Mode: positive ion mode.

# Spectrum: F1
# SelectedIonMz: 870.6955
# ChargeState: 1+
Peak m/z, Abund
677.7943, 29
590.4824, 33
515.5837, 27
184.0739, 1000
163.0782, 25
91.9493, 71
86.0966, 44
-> phosphatidylcholine; PC 42:2; C50H96NO8P; [M+H]+. It comes off at 1061 s. CE 27.5.
Peaks: 184.0739 = C5H15NO4P+ | 86.0966 = C5H12N+

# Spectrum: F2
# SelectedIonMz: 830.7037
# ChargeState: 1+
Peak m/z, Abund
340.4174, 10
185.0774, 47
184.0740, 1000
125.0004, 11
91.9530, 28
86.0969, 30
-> ether phosphatidylcholine; PC O-40:1; C48H96NO7P; [M+H]+. Only the total of carbons and double bonds is known. It comes off at 1064 s. CE 27.5.
Peaks: 184.0740 = C5H15NO4P+

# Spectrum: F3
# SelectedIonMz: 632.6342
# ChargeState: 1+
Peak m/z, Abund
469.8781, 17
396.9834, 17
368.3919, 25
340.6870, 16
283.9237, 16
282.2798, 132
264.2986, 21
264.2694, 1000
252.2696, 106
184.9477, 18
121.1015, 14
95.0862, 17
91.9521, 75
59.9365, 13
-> Fragments are those of a ceramide. Mass fits Cer 18:1;O2/24:0, C42H83NO3, as [M+H-H2O]+. It comes off at 1065 s. CE 27.5.
Peaks: 282.2798 = C18H36NO+ | 264.2694 = C18H34N+ | 252.2696 = C17H34N+

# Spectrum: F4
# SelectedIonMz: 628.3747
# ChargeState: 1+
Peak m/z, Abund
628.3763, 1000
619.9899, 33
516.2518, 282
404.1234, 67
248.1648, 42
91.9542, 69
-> [M+H]+ of C38H49N3O5: Bemotrizinol, CCCCC(CC)COc1ccc(-c2nc(-c3ccc(OC)cc3)nc(-c3ccc(OCC(CC)CCCC)cc3O)n2)c(O)c1, or an isomer much like it. Likely class: Phenol ethers. It comes off at 1068 s. CE 27.5.
Ranked candidates for C38H49N3O5 [M+H]+: Bemotrizinol, CCCCC(CC)COc1ccc(-c2nc(-c3ccc(OC)cc3)nc(-c3ccc(OCC(CC)CCCC)cc3O)n2)c(O)c1: 0.48 | CCCCCC(CC)Oc1ccc(-c2nc(-c3ccc(OC)cc3)nc(-c3ccc(OCC(CC)CCCC)cc3O)n2)c(O)c1: 0.11 | CCCCC(CC)COc1cc(O)cc(-c2nc(-c3ccc(OC)cc3)nc(-c3ccc(OCC(CC)CCCC)cc3O)n2)c1: 0.04 | CCC(CC)CC(C)Oc1ccc(-c2nc(-c3ccc(OC)cc3)nc(-c3ccc(OC(C)CC(CC)CC)cc3O)n2)c(O)c1: 0.03 | not listed: 0.34
Peaks: 628.3763 = C38H50N3O5+ (precursor) | 516.2518 = C30H34N3O5+ | 404.1234 = C22H18N3O5+ | 248.1648 = C15H22NO2+

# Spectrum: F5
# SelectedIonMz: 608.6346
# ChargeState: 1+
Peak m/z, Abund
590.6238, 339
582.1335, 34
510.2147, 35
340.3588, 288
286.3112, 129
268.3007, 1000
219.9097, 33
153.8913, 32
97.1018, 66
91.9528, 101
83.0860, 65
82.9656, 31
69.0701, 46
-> C40H82NO2+; most likely C40H81NO2 as [M+H]+. No structure assigned. It comes off at 1069 s. CE 27.5.
Ranked candidates for C40H81NO2 [M+H]+: N-[(2S,3R)-3-hydroxyoctadecan-2-yl]docosanamide, CCCCCCCCCCCCCCCCCCCCCC(=O)NC(C)C(O)CCCCCCCCCCCCCCC: 0.30 | not listed: 0.70
Peaks: 590.6238 = C40H80NO+ (H2O lost) | 340.3588 = C22H46NO+ | 286.3112 = C18H40NO+ | 268.3007 = C18H38N+ | 97.1018 = C7H13+ | 83.0860 = C6H11+ | 69.0701 = C5H9+

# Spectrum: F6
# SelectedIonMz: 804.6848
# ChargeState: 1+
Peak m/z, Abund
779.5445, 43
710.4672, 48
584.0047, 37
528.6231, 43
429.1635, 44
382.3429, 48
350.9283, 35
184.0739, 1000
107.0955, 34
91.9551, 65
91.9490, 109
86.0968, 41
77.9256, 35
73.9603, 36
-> Lipid: PC O-38:0 (C46H94NO7P, [M+H]+). It comes off at 1069 s. CE 27.5.
Peaks: 184.0739 = C5H15NO4P+ | 86.0968 = C5H12N+

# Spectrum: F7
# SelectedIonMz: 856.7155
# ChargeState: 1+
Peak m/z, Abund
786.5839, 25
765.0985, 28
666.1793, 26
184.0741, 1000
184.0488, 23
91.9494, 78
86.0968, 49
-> [M+H]+ of PC O-42:2, C50H98NO7P (rule-based lipid annotation). It comes off at 1071 s. CE 27.5.
Peaks: 184.0741 = C5H15NO4P+ | 86.0968 = C5H12N+

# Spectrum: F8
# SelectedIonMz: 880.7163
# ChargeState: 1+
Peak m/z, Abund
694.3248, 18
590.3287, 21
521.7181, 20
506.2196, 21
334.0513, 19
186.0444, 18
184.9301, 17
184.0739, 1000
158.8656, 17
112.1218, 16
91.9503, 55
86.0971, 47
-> [M+H]+ of PC O-44:4, C52H98NO7P (rule-based lipid annotation). It comes off at 1077 s. CE 27.5.
Peaks: 184.0739 = C5H15NO4P+ | 86.0971 = C5H12N+

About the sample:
Organism: Mus musculus
MS platform: Thermo Q Exactive Orbitrap
Sample: medium: control diet; material: blood plasma; treatment: dimethyl fumarate; sample source: Plasma; chromatography: Reversed phase; Thermo Acclaim C30 (150 x 2.1mm,3um); diet: ctrl
Dataset: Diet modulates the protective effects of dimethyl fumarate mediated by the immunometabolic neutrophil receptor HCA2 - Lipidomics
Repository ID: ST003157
